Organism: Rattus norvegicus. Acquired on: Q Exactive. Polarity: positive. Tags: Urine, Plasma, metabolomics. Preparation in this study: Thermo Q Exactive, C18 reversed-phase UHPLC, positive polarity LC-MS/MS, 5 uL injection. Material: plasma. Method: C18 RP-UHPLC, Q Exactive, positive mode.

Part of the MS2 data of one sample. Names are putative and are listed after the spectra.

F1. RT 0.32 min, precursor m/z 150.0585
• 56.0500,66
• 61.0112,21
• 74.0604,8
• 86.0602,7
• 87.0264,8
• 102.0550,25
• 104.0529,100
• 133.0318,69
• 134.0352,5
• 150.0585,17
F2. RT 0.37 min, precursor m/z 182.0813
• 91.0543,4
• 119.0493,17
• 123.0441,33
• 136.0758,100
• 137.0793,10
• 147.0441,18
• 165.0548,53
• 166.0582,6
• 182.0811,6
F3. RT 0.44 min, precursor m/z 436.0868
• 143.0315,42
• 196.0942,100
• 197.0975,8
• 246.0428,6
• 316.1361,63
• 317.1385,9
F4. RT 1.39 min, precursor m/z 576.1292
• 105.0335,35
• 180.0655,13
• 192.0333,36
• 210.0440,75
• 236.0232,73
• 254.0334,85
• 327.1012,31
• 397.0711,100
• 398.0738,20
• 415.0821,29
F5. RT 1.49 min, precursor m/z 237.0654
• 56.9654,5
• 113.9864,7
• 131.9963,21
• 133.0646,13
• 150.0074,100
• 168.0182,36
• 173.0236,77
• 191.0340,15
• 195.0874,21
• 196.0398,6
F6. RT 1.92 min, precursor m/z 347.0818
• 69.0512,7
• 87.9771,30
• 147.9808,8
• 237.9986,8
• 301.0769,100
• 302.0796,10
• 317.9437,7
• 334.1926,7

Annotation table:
F1 (150.0585): Level 2: Methionine | C5H11NO2S | [M+H]+ | CSCCC(N)C(=O)O. (Carboxylic acids and derivatives).
Peak formulas, by exact mass: 56.0500: C3H6N+ (C2H6O2S lost); 61.0112: C2H5S+ (C3H7NO2 lost); 74.0604: C3H8NO+ (C2H4OS lost); 87.0264: C4H7S+ (CH5NO2 lost); 102.0550: C4H8NO2+ (CH4S lost); 104.0529: C4H10NS+ (CH2O2 lost); 133.0318: C5H9O2S+ (NH3 lost); 150.0585: C5H12NO2S+ precursor
F2 (182.0813): Neutral formula C9H11NO3 ([M+H]+); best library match Tyrosine, SMILES NC(Cc1ccc(O)cc1)C(=O)O.
Peak formulas, by exact mass: 91.0543: C7H7+ (C2H5NO3 lost); 119.0493: C8H7O+ (CH5NO2 lost); 123.0441: C7H7O2+ (C2H5NO lost); 136.0758: C8H10NO+ (CH2O2 lost); 147.0441: C9H7O2+ (H2O + NH3 lost); 165.0548: C9H9O3+ (NH3 lost); 182.0811: C9H12NO3+ precursor
F3 (436.0868): Unknown.
F4 (576.1292): No annotation.
F5 (237.0654): Not annotated.
F6 (347.0818): Not annotated.
